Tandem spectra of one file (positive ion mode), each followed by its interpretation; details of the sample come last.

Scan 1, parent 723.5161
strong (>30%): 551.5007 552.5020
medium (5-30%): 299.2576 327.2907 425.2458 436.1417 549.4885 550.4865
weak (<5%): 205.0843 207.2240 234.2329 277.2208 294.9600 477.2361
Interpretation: Ion C38H76O10P+, likely [M+H]+ of C38H75O10P; structure open. RT = 409 s.
Assigned peaks: 299.2576: C18H35O3+; 549.4885: C35H65O4+; 551.5007: C35H67O4+

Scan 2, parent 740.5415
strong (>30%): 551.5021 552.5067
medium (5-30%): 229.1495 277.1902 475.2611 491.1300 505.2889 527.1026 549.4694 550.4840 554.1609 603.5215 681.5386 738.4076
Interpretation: [M+NH4]+ of PG 32:0, C38H75O10P (rule-based lipid annotation). RT = 412 s.
Assigned peaks: 549.4694: C31H65O7+; 551.5021: C35H67O4+; 603.5215: C35H71O7+

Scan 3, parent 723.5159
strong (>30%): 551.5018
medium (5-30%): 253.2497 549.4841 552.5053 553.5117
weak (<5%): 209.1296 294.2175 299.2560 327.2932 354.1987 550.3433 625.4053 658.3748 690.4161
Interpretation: Ion C38H76O10P+, likely [M+H]+ of C38H75O10P; structure open. Class: Glycerophospholipids. RT = 470 s.
Assigned peaks: 551.5018: C35H67O4+

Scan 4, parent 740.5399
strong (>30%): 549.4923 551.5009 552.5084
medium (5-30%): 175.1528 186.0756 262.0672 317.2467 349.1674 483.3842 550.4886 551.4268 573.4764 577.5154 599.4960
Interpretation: Lipid: PG 32:0 (C38H75O10P, [M+NH4]+). RT = 472 s.
Assigned peaks: 186.0756: C8H12NO4+; 262.0672: C6H17NO8P+; 317.2467: C21H33O2+; 551.5009: C35H67O4+

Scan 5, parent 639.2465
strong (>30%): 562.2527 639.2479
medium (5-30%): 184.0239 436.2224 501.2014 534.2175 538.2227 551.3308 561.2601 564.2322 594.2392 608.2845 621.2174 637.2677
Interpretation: Formula C35H37F3N2O4S ([M+H]+), rings plus double bonds: 17. No structure assigned. RT = 473 s.
Assigned peaks: 184.0239: C5H8F2NO2S+; 564.2322: C34H35F3O2S+•; 621.2174: C35H34F3NO4S+•; 639.2479: C35H38F3N2O4S+ precursor

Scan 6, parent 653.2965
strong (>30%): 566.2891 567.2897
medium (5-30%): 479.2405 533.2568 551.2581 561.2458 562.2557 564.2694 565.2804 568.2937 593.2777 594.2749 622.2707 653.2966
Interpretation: Ion C37H41N4O7+, likely [M+H]+ of C37H40N4O7; structure open. RT = 537 s.
Possible structures for C37H40N4O7 [M+H]+ (probability): 0.15 C=Cc1c(C)c2cc3nc(c4c5nc(cc6[nH]c(cc1[nH]2)c(C)c6CC)C(C)=C5C(=O)OC4(OC)C(=O)OC)C(CCC(=O)OC)C3C; 0.05 C=Cc1c(C)c2cc3nc(c(C(=O)C(=O)OC)c4nc(cc5[nH]c(cc1[nH]2)c(C)c5CC)C(C)=C4C(=O)OC)C(CCC(=O)OC)C3C (in silico); 0.80 something else
Assigned peaks: 564.2694: C31H38N3O7+ (C6H3N lost); 565.2804: C34H37N4O4+ (C3H4O3 lost); 566.2891: C36H40NO5+ (CHN3O2 lost); 593.2777: C35H37N4O5+ (C2H4O2 lost); 653.2966: C37H41N4O7+ precursor

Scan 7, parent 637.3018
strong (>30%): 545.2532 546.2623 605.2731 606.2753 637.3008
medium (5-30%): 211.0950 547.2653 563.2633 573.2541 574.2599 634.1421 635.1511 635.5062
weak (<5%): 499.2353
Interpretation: Ion C37H41N4O6+, likely [M+H]+ of C37H40N4O6; structure open. RT = 544 s.
Possible structures for C37H40N4O6 [M+H]+ (probability): 0.33 C=Cc1c(C)c2cc3[nH]c(cc4nc(c(CC(=O)OC)c5nc(cc1[nH]2)C(C)=C5C(=O)OC)C(CCC(=O)OC)C4C)c(C)c3C=C; 0.03 C=Cc1cc2cc3[nH]c(cc4nc(cc5nc(cc1[nH]2)C(C)=C5CCC(=O)OC)C(CCC(=O)OC)=C4C)c(C)c3CCC(=O)OC; 0.64 something else
Assigned peaks: 545.2532: C34H33N4O3+ (C3H8O3 lost); 546.2623: C36H36NO4+ (CH5N3O2 lost); 563.2633: C34H35N4O4+ (C3H6O2 lost); 605.2731: C36H37N4O5+ (CH4O lost); 637.3008: C37H41N4O6+ precursor

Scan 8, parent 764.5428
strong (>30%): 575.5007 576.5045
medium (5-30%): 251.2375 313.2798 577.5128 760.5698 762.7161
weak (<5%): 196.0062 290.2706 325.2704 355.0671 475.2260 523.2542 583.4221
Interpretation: Fragments are those of a phosphatidylglycerol (or its isomer BMP). Mass fits PG 34:2, C40H75O10P, as [M+NH4]+. RT = 563 s.
Assigned peaks: 251.2375: C17H31O+; 575.5007: C37H67O4+

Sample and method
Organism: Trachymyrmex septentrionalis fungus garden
Instrument: maXis
This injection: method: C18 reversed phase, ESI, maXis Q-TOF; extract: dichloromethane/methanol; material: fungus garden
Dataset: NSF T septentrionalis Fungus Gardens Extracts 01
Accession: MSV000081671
